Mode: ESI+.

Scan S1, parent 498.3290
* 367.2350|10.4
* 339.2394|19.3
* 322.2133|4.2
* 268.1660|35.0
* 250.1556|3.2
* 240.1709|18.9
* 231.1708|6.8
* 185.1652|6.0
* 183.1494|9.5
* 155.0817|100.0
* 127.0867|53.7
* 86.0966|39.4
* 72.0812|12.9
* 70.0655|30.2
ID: Ion C24H44N5O6+, likely [M+H]+ of C24H43N5O6; structure open. RT = 3.2 min.
Assigned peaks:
  m/z 367.2350 C18H31N4O4+ loss of C6H13NO2
  m/z 339.2394 C17H31N4O3+ loss of C7H13NO3
  m/z 322.2133 C17H28N3O3+ loss of C7H16N2O3
  m/z 268.1660 C13H22N3O3+
  m/z 240.1709 C12H22N3O2+
  m/z 231.1708 C11H23N2O3+
  m/z 185.1652 C10H21N2O+
  m/z 183.1494 C10H19N2O+
  m/z 155.0817 C7H11N2O2+
  m/z 127.0867 C6H11N2O+
  m/z 86.0966 C5H12N+
  m/z 72.0812 C4H10N+
  m/z 70.0655 C4H8N+

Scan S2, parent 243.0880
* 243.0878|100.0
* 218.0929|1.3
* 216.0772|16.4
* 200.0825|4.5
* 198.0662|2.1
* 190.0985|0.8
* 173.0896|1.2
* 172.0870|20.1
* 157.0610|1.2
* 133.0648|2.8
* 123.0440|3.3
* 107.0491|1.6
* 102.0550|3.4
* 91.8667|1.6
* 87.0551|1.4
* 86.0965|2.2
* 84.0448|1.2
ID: Level 3: C12H10N4O2 | [M+H]+ | lumichrome or isomer | Cc1cc2nc3[nH]c(=O)[nH]c(=O)c3nc2cc1C. RT = 3.3 min.
Assigned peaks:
  m/z 243.0878 C12H11N4O2+ precursor
  m/z 216.0772 C11H10N3O2+ loss of HCN
  m/z 200.0825 C11H10N3O+ loss of HNCO
  m/z 198.0662 C11H8N3O+ loss of CH3NO
  m/z 172.0870 C10H10N3+ loss of C2HNO2

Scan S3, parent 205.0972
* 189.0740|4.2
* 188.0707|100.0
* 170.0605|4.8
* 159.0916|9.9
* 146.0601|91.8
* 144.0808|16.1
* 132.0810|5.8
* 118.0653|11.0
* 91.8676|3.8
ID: [M+H]+, C11H12N2O2, NC(Cc1c[nH]c2ccccc12)C(=O)O, Tryptophan [level 2] Ambiguous: O=C(O)CNCc1c[nH]c2ccccc12 fits too. RT = 3.3 min.
Assigned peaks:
  m/z 188.0707 C11H10NO2+ loss of NH3
  m/z 170.0605 C11H8NO+ loss of H2O + NH3
  m/z 159.0916 C10H11N2+ loss of CH2O2
  m/z 146.0601 C9H8NO+ loss of C2H5NO
  m/z 144.0808 C10H10N+ loss of CH3NO2
  m/z 132.0810 C9H10N+ loss of C2H3NO2
  m/z 118.0653 C8H8N+ loss of C3H5NO2

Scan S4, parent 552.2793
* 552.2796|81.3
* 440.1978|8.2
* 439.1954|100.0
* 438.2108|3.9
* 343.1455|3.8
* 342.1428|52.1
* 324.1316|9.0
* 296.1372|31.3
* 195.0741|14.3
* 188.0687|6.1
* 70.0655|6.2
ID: Ion C27H39N5NaO6+, likely [M+Na]+ of C27H39N5O6; structure open. RT = 3.4 min.
Assigned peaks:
  m/z 552.2796 C27H39N5NaO6+ precursor
  m/z 439.1954 C21H28N4NaO5+ loss of C6H11NO
  m/z 342.1428 C16H21N3NaO4+
  m/z 324.1316 C16H19N3NaO3+
  m/z 296.1372 C15H19N3NaO2+
  m/z 195.0741 C7H12N2NaO3+
  m/z 188.0687 C9H11NNaO2+
  m/z 70.0655 C4H8N+
Candidates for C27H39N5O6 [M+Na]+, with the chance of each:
  0.07 CCC(C)C(NC(=O)C1CCCN1C(=O)C(Cc1ccccc1)NC(=O)CNC(=O)C1CCCN1)C(=O)O (in silico)
  0.04 CCC(C)C(NC(=O)C1CCCN1C(=O)C(Cc1ccccc1)NC(=O)C1CCCN1C(=O)CN)C(=O)O
  0.03 CC(C)CC(NC(=O)C1CCCN1C(=O)C(Cc1ccccc1)NC(=O)CNC(=O)C1CCCN1)C(=O)O (in silico)
  0.86 something else

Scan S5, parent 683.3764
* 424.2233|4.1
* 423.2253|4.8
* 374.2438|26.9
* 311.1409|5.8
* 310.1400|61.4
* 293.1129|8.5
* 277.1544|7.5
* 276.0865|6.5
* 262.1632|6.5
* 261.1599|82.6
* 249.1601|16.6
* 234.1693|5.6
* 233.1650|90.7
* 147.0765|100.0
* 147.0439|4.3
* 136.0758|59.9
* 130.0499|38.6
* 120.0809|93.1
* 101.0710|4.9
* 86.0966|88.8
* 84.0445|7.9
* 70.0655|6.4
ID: Ion C35H51N6O8+, likely [M+H]+ of C35H50N6O8; structure open. RT = 3.4 min.
Assigned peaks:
  m/z 424.2233 C24H30N3O4+
  m/z 374.2438 C21H32N3O3+
  m/z 310.1400 C14H20N3O5+
  m/z 293.1129 C14H17N2O5+
  m/z 277.1544 C15H21N2O3+
  m/z 276.0865 C14H14NO5+
  m/z 261.1599 C15H21N2O2+
  m/z 249.1601 C14H21N2O2+
  m/z 233.1650 C14H21N2O+
  m/z 147.0765 C5H11N2O3+
  m/z 147.0439 C9H7O2+
  m/z 136.0758 C8H10NO+
  m/z 130.0499 C5H8NO3+
  m/z 120.0809 C8H10N+
  m/z 101.0710 C4H9N2O+
  m/z 86.0966 C5H12N+
  m/z 84.0445 C4H6NO+
  m/z 70.0655 C4H8N+

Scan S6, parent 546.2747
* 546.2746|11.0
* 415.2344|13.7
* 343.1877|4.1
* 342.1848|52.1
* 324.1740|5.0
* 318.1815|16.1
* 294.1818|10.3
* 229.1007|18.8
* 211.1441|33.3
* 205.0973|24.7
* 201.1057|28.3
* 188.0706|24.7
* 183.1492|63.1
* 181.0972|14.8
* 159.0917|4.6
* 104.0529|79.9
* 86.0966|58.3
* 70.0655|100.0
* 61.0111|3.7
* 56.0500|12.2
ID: Ion C27H40N5O5S+, likely [M+H]+ of C27H39N5O5S; structure open. RT = 3.6 min.
Assigned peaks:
  m/z 546.2746 C27H40N5O5S+ precursor
  m/z 415.2344 C22H31N4O4+ loss of C5H9NOS
  m/z 318.1815 C17H24N3O3+
  m/z 294.1818 C15H24N3O3+
  m/z 211.1441 C11H19N2O2+
  m/z 205.0973 C11H13N2O2+
  m/z 201.1057 C9H17N2OS+
  m/z 188.0706 C11H10NO2+
  m/z 183.1492 C10H19N2O+
  m/z 181.0972 C9H13N2O2+
  m/z 159.0917 C10H11N2+
  m/z 104.0529 C4H10NS+
  m/z 86.0966 C5H12N+
  m/z 70.0655 C4H8N+
  m/z 56.0500 C3H6N+
Candidates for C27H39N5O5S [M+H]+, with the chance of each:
  0.08 CSCCC(N)C(=O)N1CCCC1C(=O)NC(CC(C)C)C(=O)NC(Cc1c[nH]c2ccccc12)C(=O)O (in silico)
  0.06 CCC(C)C(NC(=O)C1CCCN1C(=O)C(N)CCSC)C(=O)NC(Cc1c[nH]c2ccccc12)C(=O)O (in silico)
  0.86 something else

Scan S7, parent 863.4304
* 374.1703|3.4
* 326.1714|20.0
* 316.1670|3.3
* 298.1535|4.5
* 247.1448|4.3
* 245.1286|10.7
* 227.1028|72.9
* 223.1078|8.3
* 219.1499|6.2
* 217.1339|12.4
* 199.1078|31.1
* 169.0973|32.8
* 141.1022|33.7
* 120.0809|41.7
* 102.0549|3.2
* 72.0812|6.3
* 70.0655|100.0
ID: Composition C43H59N8O11+; not identified further. RT = 3.6 min.
Assigned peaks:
  m/z 326.1714 C15H24N3O5+
  m/z 247.1448 C14H19N2O2+
  m/z 245.1286 C14H17N2O2+
  m/z 227.1028 C10H15N2O4+
  m/z 223.1078 C11H15N2O3+
  m/z 219.1499 C13H19N2O+
  m/z 217.1339 C13H17N2O+
  m/z 199.1078 C9H15N2O3+
  m/z 169.0973 C8H13N2O2+
  m/z 141.1022 C7H13N2O+
  m/z 120.0809 C8H10N+
  m/z 72.0812 C4H10N+
  m/z 70.0655 C4H8N+

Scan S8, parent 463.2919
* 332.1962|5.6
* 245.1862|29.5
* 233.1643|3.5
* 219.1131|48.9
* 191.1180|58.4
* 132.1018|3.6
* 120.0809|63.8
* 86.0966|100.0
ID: Ion C24H39N4O5+, likely [M+H]+ of C24H38N4O5; structure open. RT = 3.6 min.
Assigned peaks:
  m/z 332.1962 C18H26N3O3+ loss of C6H13NO2
  m/z 245.1862 C12H25N2O3+
  m/z 219.1131 C12H15N2O2+
  m/z 191.1180 C11H15N2O+
  m/z 120.0809 C8H10N+
  m/z 86.0966 C5H12N+
Candidates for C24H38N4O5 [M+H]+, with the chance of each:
  0.14 CC(C)CC(NC(=O)C(CC(C)C)NC(=O)C(Cc1ccccc1)NC(=O)C(C)N)C(=O)O (in silico)
  0.04 CCC(C)C(NC(=O)C(CC(C)C)NC(=O)C(Cc1ccccc1)NC(=O)C(C)N)C(=O)O (in silico)
  0.82 something else

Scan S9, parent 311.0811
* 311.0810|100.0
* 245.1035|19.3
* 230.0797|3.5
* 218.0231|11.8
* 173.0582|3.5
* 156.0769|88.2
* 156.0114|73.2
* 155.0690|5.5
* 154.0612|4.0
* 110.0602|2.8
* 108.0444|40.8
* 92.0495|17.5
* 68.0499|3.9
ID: Level 2: Sulfadimethoxine | C12H14N4O4S | [M+H]+ | COc1cc(NS(=O)(=O)c2ccc(N)cc2)nc(OC)n1 The spectrum does not separate it from Sulfadoxine (COc1ncnc(NS(=O)(=O)c2ccc(N)cc2)c1OC). RT = 3.6 min.
Assigned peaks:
  m/z 311.0810 C12H15N4O4S+ precursor
  m/z 245.1035 C12H13N4O2+ loss of H2O2S
  m/z 218.0231 C6H8N3O4S+ loss of C6H7N
  m/z 156.0769 C6H10N3O2+ loss of C6H5NO2S
  m/z 156.0114 C6H6NO2S+ loss of C6H9N3O2
  m/z 154.0612 C6H8N3O2+ loss of C6H7NO2S
  m/z 110.0602 C6H8NO+
  m/z 108.0444 C6H6NO+
  m/z 92.0495 C6H6N+

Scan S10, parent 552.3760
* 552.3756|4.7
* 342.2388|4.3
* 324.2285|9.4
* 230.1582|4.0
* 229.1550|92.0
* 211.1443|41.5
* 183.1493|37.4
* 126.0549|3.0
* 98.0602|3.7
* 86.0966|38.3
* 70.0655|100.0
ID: Ion C28H50N5O6+, likely [M+H]+ of C28H49N5O6; structure open. Likely class: Carboxylic acids and derivatives. RT = 3.7 min.
Assigned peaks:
  m/z 552.3756 C28H50N5O6+ precursor
  m/z 342.2388 C17H32N3O4+
  m/z 324.2285 C17H30N3O3+
  m/z 229.1550 C11H21N2O3+
  m/z 211.1443 C11H19N2O2+
  m/z 183.1493 C10H19N2O+
  m/z 86.0966 C5H12N+
  m/z 70.0655 C4H8N+
Candidates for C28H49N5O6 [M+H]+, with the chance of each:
  0.22 CC(C)CC(N)C(=O)N1CCCC1C(=O)NC(CC(C)C)C(=O)N1CCCC1C(=O)NC(CC(C)C)C(=O)O
  0.14 CCC(C)C(N)C(=O)N1CCCC1C(=O)NC(C(=O)N1CCCC1C(=O)NC(C(=O)O)C(C)CC)C(C)CC (in silico)
  0.64 something else

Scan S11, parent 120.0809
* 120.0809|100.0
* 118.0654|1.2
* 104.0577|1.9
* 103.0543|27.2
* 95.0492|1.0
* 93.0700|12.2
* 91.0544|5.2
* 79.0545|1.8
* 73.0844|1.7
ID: Composition C8H10N+; not identified further. Possibly formed in the source. RT = 3.7 min.
Assigned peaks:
  m/z 120.0809 C8H10N+ precursor
  m/z 103.0543 C8H7+ loss of NH3
  m/z 93.0700 C7H9+ loss of HCN
  m/z 91.0544 C7H7+ loss of CH3N
  m/z 79.0545 C6H7+ loss of C2H3N

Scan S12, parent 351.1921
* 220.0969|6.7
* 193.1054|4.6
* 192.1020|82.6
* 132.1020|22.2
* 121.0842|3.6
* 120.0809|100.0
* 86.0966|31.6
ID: Ion C18H27N2O5+, likely [M+H]+ of C18H26N2O5; structure open. RT = 3.8 min.
Assigned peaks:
  m/z 220.0969 C12H14NO3+ loss of C6H13NO2
  m/z 192.1020 C11H14NO2+ loss of C7H13NO3
  m/z 132.1020 C6H14NO2+
  m/z 120.0809 C8H10N+
  m/z 86.0966 C5H12N+

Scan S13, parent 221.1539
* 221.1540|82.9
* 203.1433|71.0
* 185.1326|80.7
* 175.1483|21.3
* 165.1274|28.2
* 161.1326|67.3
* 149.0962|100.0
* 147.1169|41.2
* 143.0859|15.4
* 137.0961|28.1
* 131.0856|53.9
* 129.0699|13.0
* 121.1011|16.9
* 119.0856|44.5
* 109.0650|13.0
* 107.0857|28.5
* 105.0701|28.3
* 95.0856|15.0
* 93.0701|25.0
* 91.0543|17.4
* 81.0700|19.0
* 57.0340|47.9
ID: Composition C14H21O2+; not identified further. RT = 3.9 min.
Assigned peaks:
  m/z 221.1540 C14H21O2+ precursor
  m/z 203.1433 C14H19O+ loss of H2O
  m/z 185.1326 C14H17+ loss of 2 H2O
  m/z 175.1483 C13H19+ loss of CH2O2
  m/z 165.1274 C11H17O+ loss of C3H4O
  m/z 161.1326 C12H17+ loss of C2H4O2
  m/z 149.0962 C10H13O+ loss of C4H8O
  m/z 147.1169 C11H15+ loss of C3H6O2
  m/z 143.0859 C11H11+ loss of C3H10O2
  m/z 137.0961 C9H13O+ loss of C5H8O
  m/z 131.0856 C10H11+ loss of C4H10O2
  m/z 121.1011 C9H13+ loss of C5H8O2
  m/z 119.0856 C9H11+ loss of C5H10O2
  m/z 109.0650 C7H9O+ loss of C7H12O
  m/z 107.0857 C8H11+ loss of C6H10O2
  m/z 105.0701 C8H9+ loss of C6H12O2
  m/z 95.0856 C7H11+ loss of C7H10O2
  m/z 93.0701 C7H9+ loss of C7H12O2
  m/z 91.0543 C7H7+ loss of C7H14O2
  m/z 81.0700 C6H9+ loss of C8H12O2
  m/z 57.0340 C3H5O+ loss of C11H16O

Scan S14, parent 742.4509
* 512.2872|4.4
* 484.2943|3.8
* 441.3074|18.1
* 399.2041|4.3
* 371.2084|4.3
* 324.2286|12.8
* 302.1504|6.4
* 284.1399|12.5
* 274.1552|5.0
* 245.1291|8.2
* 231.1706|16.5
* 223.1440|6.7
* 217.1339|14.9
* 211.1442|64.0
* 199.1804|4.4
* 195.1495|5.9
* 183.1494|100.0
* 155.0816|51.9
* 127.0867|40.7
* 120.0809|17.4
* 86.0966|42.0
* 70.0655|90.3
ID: Ion C38H60N7O8+, likely [M+H]+ of C38H59N7O8; structure open. RT = 3.9 min.
Assigned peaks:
  m/z 512.2872 C27H38N5O5+
  m/z 441.3074 C22H41N4O5+
  m/z 371.2084 C20H27N4O3+
  m/z 324.2286 C17H30N3O3+
  m/z 302.1504 C16H20N3O3+
  m/z 284.1399 C16H18N3O2+
  m/z 274.1552 C15H20N3O2+
  m/z 245.1291 C14H17N2O2+
  m/z 231.1706 C11H23N2O3+
  m/z 223.1440 C12H19N2O2+
  m/z 217.1339 C13H17N2O+
  m/z 211.1442 C11H19N2O2+
  m/z 199.1804 C11H23N2O+
  m/z 195.1495 C11H19N2O+
  m/z 183.1494 C10H19N2O+
  m/z 155.0816 C7H11N2O2+
  m/z 127.0867 C6H11N2O+
  m/z 120.0809 C8H10N+
  m/z 86.0966 C5H12N+
  m/z 70.0655 C4H8N+
Candidates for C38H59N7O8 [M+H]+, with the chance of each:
  0.48 CCC(C)C(NC(=O)C(NC(=O)C1CCCN1C(=O)C(Cc1ccccc1)NC(=O)C1CCCN1C(=O)CN)C(C)CC)C(=O)NC(C(=O)O)C(C)C
  0.12 CCC(C)C(NC(=O)C1CCCN1C(=O)C(Cc1ccccc1)NC(=O)C1CCCN1C(=O)CN)C(=O)NC(CC(C)C)C(=O)NC(C(=O)O)C(C)C
  0.40 something else

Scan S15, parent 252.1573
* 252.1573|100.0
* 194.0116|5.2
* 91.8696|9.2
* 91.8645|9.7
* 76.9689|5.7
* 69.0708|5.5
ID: No annotation. RT = 4.0 min

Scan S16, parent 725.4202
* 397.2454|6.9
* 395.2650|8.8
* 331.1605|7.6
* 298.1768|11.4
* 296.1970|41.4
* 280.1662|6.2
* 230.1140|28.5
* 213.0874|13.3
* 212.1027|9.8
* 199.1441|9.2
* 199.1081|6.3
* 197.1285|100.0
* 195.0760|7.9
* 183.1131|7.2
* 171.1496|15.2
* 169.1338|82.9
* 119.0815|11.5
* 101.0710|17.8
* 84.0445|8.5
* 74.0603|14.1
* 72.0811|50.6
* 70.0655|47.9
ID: Ion C33H57N8O10+, likely [M+H]+ of C33H56N8O10; structure open. RT = 4.0 min.
Assigned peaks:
  m/z 296.1970 C15H26N3O3+
  m/z 280.1662 C14H22N3O3+
  m/z 230.1140 C9H16N3O4+
  m/z 213.0874 C9H13N2O4+
  m/z 212.1027 C9H14N3O3+
  m/z 199.1441 C10H19N2O2+
  m/z 199.1081 C9H15N2O3+
  m/z 197.1285 C10H17N2O2+
  m/z 195.0760 C9H11N2O3+
  m/z 183.1131 C9H15N2O2+
  m/z 171.1496 C9H19N2O+
  m/z 169.1338 C9H17N2O+
  m/z 119.0815 C4H11N2O2+
  m/z 101.0710 C4H9N2O+
  m/z 84.0445 C4H6NO+
  m/z 74.0603 C3H8NO+
  m/z 72.0811 C4H10N+
  m/z 70.0655 C4H8N+

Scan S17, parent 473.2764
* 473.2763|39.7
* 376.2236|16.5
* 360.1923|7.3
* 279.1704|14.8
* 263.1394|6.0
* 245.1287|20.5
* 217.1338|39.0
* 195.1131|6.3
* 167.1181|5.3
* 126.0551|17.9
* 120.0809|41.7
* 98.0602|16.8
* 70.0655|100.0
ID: Ion C25H37N4O5+, likely [M+H]+ of C25H36N4O5; structure open. RT = 4.0 min.
Assigned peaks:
  m/z 473.2763 C25H37N4O5+ precursor
  m/z 376.2236 C20H30N3O4+ loss of C5H7NO
  m/z 360.1923 C19H26N3O4+ loss of C6H11NO
  m/z 279.1704 C15H23N2O3+ loss of C10H14N2O2
  m/z 263.1394 C14H19N2O3+
  m/z 245.1287 C14H17N2O2+
  m/z 217.1338 C13H17N2O+
  m/z 195.1131 C10H15N2O2+
  m/z 167.1181 C9H15N2O+
  m/z 126.0551 C6H8NO2+
  m/z 120.0809 C8H10N+
  m/z 98.0602 C5H8NO+
  m/z 70.0655 C4H8N+
Candidates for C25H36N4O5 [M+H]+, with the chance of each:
  0.16 CC(C)CC(NC(=O)C(Cc1ccccc1)NC(=O)C1CCCN1C(=O)C1CCCN1)C(=O)O (in silico)
  0.07 CCC(C)C(NC(=O)C(Cc1ccccc1)NC(=O)C1CCCN1C(=O)C1CCCN1)C(=O)O (in silico)
  0.77 something else

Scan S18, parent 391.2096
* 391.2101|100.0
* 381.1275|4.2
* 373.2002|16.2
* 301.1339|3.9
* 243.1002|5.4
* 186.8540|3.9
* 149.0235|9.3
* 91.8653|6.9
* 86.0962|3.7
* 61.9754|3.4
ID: No confident match or formula. RT = 4.1 min

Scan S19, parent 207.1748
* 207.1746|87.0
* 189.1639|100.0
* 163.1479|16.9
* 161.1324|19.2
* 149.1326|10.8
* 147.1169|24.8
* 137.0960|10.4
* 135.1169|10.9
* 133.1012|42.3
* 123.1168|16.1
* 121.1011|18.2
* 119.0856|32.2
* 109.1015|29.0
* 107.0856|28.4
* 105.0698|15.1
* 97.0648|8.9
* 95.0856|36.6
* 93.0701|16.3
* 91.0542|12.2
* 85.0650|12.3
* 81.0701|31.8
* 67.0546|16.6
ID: Composition C14H23O+; not identified further. RT = 4.2 min.
Assigned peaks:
  m/z 207.1746 C14H23O+ precursor
  m/z 189.1639 C14H21+ loss of H2O
  m/z 163.1479 C12H19+ loss of C2H4O
  m/z 161.1324 C12H17+ loss of C2H6O
  m/z 149.1326 C11H17+ loss of C3H6O
  m/z 147.1169 C11H15+ loss of C3H8O
  m/z 137.0960 C9H13O+ loss of C5H10
  m/z 135.1169 C10H15+ loss of C4H8O
  m/z 133.1012 C10H13+ loss of C4H10O
  m/z 123.1168 C9H15+ loss of C5H8O
  m/z 121.1011 C9H13+ loss of C5H10O
  m/z 119.0856 C9H11+ loss of C5H12O
  m/z 109.1015 C8H13+ loss of C6H10O
  m/z 107.0856 C8H11+ loss of C6H12O
  m/z 105.0698 C8H9+ loss of C6H14O
  m/z 97.0648 C6H9O+ loss of C8H14
  m/z 95.0856 C7H11+ loss of C7H12O
  m/z 93.0701 C7H9+ loss of C7H14O
  m/z 91.0542 C7H7+ loss of C7H16O
  m/z 85.0650 C5H9O+ loss of C9H14
  m/z 81.0701 C6H9+ loss of C8H14O
  m/z 67.0546 C5H7+ loss of C9H16O

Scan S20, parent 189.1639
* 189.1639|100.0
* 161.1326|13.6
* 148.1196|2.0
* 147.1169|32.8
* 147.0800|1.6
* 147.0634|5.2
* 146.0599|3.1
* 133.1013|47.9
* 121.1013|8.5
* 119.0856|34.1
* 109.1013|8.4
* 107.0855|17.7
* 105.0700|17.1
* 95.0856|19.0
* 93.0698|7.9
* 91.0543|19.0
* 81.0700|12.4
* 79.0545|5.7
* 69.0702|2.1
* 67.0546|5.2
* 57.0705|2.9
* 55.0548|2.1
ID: Composition C14H21+; not identified further. RT = 4.3 min.
Assigned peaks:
  m/z 189.1639 C14H21+ precursor
  m/z 161.1326 C12H17+ loss of C2H4
  m/z 147.1169 C11H15+ loss of C3H6
  m/z 133.1013 C10H13+ loss of C4H8
  m/z 121.1013 C9H13+ loss of C5H8
  m/z 119.0856 C9H11+ loss of C5H10
  m/z 109.1013 C8H13+ loss of C6H8
  m/z 107.0855 C8H11+ loss of C6H10
  m/z 105.0700 C8H9+ loss of C6H12
  m/z 95.0856 C7H11+ loss of C7H10
  m/z 93.0698 C7H9+ loss of C7H12
  m/z 91.0543 C7H7+ loss of C7H14
  m/z 81.0700 C6H9+ loss of C8H12
  m/z 79.0545 C6H7+ loss of C8H14
  m/z 69.0702 C5H9+ loss of C9H12
  m/z 67.0546 C5H7+ loss of C9H14
  m/z 57.0705 C4H9+ loss of C10H12
  m/z 55.0548 C4H7+ loss of C10H14

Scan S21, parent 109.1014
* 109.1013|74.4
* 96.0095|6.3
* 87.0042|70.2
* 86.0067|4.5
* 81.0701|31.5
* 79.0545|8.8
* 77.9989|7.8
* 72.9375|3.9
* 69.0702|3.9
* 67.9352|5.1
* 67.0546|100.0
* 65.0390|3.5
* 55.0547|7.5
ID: Composition C8H13+; not identified further. RT = 4.3 min.
Assigned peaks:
  m/z 109.1013 C8H13+ precursor
  m/z 81.0701 C6H9+ loss of C2H4
  m/z 79.0545 C6H7+ loss of C2H6
  m/z 67.0546 C5H7+ loss of C3H6
  m/z 55.0547 C4H7+ loss of C4H6

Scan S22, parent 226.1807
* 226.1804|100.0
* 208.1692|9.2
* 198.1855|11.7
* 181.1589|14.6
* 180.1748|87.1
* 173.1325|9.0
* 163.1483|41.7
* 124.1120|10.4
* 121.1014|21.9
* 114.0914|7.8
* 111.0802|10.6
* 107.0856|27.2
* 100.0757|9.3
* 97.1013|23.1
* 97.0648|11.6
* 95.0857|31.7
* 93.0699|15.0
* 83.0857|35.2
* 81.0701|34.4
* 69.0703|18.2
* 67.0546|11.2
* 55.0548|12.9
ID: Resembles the [M+H-H2O]+ spectrum of FA 13:1;O2 (m/z 227.1642); the precursor differs by +HN -O. Ion formula C13H24NO2+. Most simply O replaced by NH (such as acid to amide), position undetermined. The link is tentative. RT = 4.4 min.
Assigned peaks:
  m/z 226.1804 C13H24NO2+ precursor
  m/z 181.1589 C12H21O+ loss of CH3NO
  m/z 180.1748 C12H22N+ loss of CH2O2
  m/z 163.1483 C12H19+ loss of CH5NO2
  m/z 124.1120 C8H14N+ loss of C5H10O2
  m/z 121.1014 C9H13+ loss of C4H11NO2
  m/z 114.0914 C6H12NO+ loss of C7H12O
  m/z 111.0802 C7H11O+ loss of C6H13NO
  m/z 107.0856 C8H11+ loss of C5H13NO2
  m/z 100.0757 C5H10NO+ loss of C8H14O
  m/z 97.1013 C7H13+ loss of C6H11NO2
  m/z 97.0648 C6H9O+ loss of C7H15NO
  m/z 95.0857 C7H11+ loss of C6H13NO2
  m/z 93.0699 C7H9+ loss of C6H15NO2
  m/z 83.0857 C6H11+ loss of C7H13NO2
  m/z 81.0701 C6H9+ loss of C7H15NO2
  m/z 69.0703 C5H9+ loss of C8H15NO2
  m/z 67.0546 C5H7+ loss of C8H17NO2
  m/z 55.0548 C4H7+ loss of C9H17NO2

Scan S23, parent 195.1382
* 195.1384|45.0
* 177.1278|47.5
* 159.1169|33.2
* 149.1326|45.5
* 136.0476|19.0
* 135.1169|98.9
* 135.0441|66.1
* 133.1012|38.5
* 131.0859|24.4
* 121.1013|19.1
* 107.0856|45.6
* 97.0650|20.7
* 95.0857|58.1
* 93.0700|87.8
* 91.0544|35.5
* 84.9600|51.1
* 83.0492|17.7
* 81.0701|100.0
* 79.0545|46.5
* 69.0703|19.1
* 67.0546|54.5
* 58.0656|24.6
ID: Composition C12H19O2+; not identified further. RT = 4.4 min.
Assigned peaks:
  m/z 195.1384 C12H19O2+ precursor
  m/z 177.1278 C12H17O+ loss of H2O
  m/z 159.1169 C12H15+ loss of 2 H2O
  m/z 149.1326 C11H17+ loss of CH2O2
  m/z 135.1169 C10H15+ loss of C2H4O2
  m/z 133.1012 C10H13+ loss of C2H6O2
  m/z 131.0859 C10H11+ loss of C2H8O2
  m/z 121.1013 C9H13+ loss of C3H6O2
  m/z 107.0856 C8H11+ loss of C4H8O2
  m/z 97.0650 C6H9O+ loss of C6H10O
  m/z 95.0857 C7H11+ loss of C5H8O2
  m/z 93.0700 C7H9+ loss of C5H10O2
  m/z 91.0544 C7H7+ loss of C5H12O2
  m/z 83.0492 C5H7O+ loss of C7H12O
  m/z 81.0701 C6H9+ loss of C6H10O2
  m/z 79.0545 C6H7+ loss of C6H12O2
  m/z 69.0703 C5H9+ loss of C7H10O2
  m/z 67.0546 C5H7+ loss of C7H12O2

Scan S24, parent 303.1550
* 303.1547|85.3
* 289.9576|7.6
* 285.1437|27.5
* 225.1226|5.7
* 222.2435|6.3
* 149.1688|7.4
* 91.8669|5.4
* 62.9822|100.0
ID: No annotation. RT = 4.4 min

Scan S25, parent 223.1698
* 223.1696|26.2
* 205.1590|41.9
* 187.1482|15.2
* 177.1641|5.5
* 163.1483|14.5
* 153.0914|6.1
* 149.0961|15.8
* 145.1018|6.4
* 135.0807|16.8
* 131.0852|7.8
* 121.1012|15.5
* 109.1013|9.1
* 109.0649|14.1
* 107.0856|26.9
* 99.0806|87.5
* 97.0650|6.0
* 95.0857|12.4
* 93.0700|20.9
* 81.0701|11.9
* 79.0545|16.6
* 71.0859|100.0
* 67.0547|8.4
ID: Composition C14H23O2+; not identified further. RT = 4.4 min.
Assigned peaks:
  m/z 223.1696 C14H23O2+ precursor
  m/z 205.1590 C14H21O+ loss of H2O
  m/z 187.1482 C14H19+ loss of 2 H2O
  m/z 177.1641 C13H21+ loss of CH2O2
  m/z 163.1483 C12H19+ loss of C2H4O2
  m/z 153.0914 C9H13O2+ loss of C5H10
  m/z 149.0961 C10H13O+ loss of C4H10O
  m/z 145.1018 C11H13+ loss of C3H10O2
  m/z 135.0807 C9H11O+ loss of C5H12O
  m/z 121.1012 C9H13+ loss of C5H10O2
  m/z 109.1013 C8H13+ loss of C6H10O2
  m/z 109.0649 C7H9O+ loss of C7H14O
  m/z 107.0856 C8H11+ loss of C6H12O2
  m/z 99.0806 C6H11O+ loss of C8H12O
  m/z 97.0650 C6H9O+ loss of C8H14O
  m/z 95.0857 C7H11+ loss of C7H12O2
  m/z 93.0700 C7H9+ loss of C7H14O2
  m/z 81.0701 C6H9+ loss of C8H14O2
  m/z 79.0545 C6H7+ loss of C8H16O2
  m/z 71.0859 C5H11+ loss of C9H12O2
  m/z 67.0547 C5H7+ loss of C9H16O2

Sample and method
Source: Pseudomonas psychrophila
Instrument: Q Exactive
Preparation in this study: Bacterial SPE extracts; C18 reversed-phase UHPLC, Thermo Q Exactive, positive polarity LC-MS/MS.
Method: C18 RP, positive, Q Exactive
Data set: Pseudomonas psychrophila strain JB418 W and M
Keywords: bacteria, cheese culture
Repository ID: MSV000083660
